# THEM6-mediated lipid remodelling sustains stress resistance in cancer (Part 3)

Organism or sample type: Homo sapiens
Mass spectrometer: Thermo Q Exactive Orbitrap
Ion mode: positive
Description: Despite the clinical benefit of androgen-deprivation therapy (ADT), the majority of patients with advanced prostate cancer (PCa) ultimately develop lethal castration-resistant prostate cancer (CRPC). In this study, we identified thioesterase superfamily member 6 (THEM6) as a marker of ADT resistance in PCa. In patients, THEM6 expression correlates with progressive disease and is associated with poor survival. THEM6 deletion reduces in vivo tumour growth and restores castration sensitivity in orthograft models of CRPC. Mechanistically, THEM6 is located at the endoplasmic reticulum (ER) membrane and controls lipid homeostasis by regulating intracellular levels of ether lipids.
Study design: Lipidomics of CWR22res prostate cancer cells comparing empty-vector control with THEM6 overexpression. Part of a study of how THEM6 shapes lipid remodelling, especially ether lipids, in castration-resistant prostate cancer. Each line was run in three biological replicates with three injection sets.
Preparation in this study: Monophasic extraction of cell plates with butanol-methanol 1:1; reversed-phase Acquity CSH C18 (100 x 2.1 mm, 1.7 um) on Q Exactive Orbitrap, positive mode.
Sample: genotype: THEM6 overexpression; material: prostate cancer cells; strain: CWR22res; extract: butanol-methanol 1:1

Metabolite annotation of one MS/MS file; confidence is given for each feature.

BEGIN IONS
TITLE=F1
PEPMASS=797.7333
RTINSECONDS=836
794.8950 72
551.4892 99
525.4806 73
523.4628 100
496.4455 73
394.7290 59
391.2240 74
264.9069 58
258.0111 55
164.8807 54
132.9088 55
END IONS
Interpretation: No annotation.

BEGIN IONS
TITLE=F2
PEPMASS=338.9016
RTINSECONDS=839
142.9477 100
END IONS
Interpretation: Not annotated.

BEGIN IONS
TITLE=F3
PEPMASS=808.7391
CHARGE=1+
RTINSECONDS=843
563.4975 98
537.4857 53 C34H65O4+
535.4697 90 C34H63O4+
530.3087 44
509.4563 100 C32H61O4+
202.1472 47
97.1142 37
END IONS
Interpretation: Ion formula probably C50H98NO6+.

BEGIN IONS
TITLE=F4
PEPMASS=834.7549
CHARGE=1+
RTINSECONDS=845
563.4991 85 C36H67O4+
547.4731 40
535.4681 100 C34H63O4+
298.2776 40
194.9494 34
END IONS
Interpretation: triacylglycerol; TG 49:2; C52H96O6; [M+NH4]+.

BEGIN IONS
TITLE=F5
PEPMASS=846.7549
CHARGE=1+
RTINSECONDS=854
680.7216 19
664.2502 19
577.5177 100 C37H69O4+
573.4846 53 C37H65O4+
547.4704 41 C35H63O4+
523.4694 48 C33H63O4+
273.9054 18
227.0912 17 C11H15O5+
142.1557 18
END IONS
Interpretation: Lipid: TG 50:3 (C53H96O6, [M+NH4]+).

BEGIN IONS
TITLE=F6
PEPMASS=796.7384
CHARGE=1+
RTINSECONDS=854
789.6859 11
552.6060 12 C37H78NO+
551.5016 74 C35H67O4+
537.4869 24 C34H65O4+
523.4714 100 C33H63O4+
509.4573 18 C32H61O4+
502.8245 20
404.8463 43
346.7299 9
284.0407 9
211.2065 10
123.1168 9 C9H15+
END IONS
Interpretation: [M+NH4]+ of TG 46:0, C49H94O6 (rule-based lipid annotation).

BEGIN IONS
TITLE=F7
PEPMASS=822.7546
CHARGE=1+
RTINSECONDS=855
786.7034 15 C51H94O5+•
762.1861 18
732.4720 20
577.5137 54
551.4982 28
549.4853 100 C35H65O4+
523.4711 72 C33H63O4+
496.5527 15
458.8067 15
339.1898 15
338.3245 19
311.2544 15
222.1434 13
109.1216 16
74.9412 16
END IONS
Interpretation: Lipid: TG 48:1 (C51H96O6, [M+NH4]+).

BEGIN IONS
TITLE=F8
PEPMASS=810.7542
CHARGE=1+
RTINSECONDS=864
565.5116 31
551.4988 59
537.4838 100 C34H65O4+
523.4687 38 C33H63O4+
299.3262 22
293.1306 27
270.7119 22
244.7544 24
198.2297 21
198.2092 22
88.9001 22
87.0478 23
65.0528 23
END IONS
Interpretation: [M+NH4]+ of TG 47:0, C50H96O6 (rule-based lipid annotation). Only the total of carbons and double bonds is known.

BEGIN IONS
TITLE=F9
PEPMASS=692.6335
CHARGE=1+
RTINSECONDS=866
381.9521 14
369.3488 100 C27H45+
358.1111 13
135.1163 17 C10H15+
64.9606 11
END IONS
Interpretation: [M+NH4]+ of CE 20:3, C47H78O2 (rule-based lipid annotation).

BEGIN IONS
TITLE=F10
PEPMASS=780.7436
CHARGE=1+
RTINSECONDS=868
535.5052 97 C35H67O3+
507.4748 100 C33H63O3+
405.3915 46
126.1221 30
104.0934 35
85.1013 58 C6H13+
66.0082 36
57.0701 34 C4H9+
56.0614 33
END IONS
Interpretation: Ion formula C49H98NO5+; adduct and structure open. (p = 0.91)

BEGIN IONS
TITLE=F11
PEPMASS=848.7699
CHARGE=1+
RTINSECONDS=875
611.9731 17
595.8626 18
579.5295 33
577.5188 75 C37H69O4+
575.5015 100 C37H67O4+
551.4993 25 C35H67O4+
549.4873 72 C35H65O4+
432.9508 14
399.8529 14
313.2743 15 C22H35N+•
157.1390 14
102.8623 11
67.0544 14 C5H7+
END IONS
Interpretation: Lipid: TG 50:2 (C53H98O6, [M+NH4]+). Sum composition; the individual chains are not resolved.

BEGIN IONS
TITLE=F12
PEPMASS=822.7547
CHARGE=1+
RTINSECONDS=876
629.5896 37
577.5159 54 C37H69O4+
549.4849 100 C35H65O4+
523.4717 93 C33H63O4+
441.6943 38
261.7214 36
234.1865 34
203.0554 34
198.8690 38
64.0157 29
END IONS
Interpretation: [M+NH4]+ of TG 48:1, C51H96O6 (rule-based lipid annotation). Sum composition; the individual chains are not resolved.
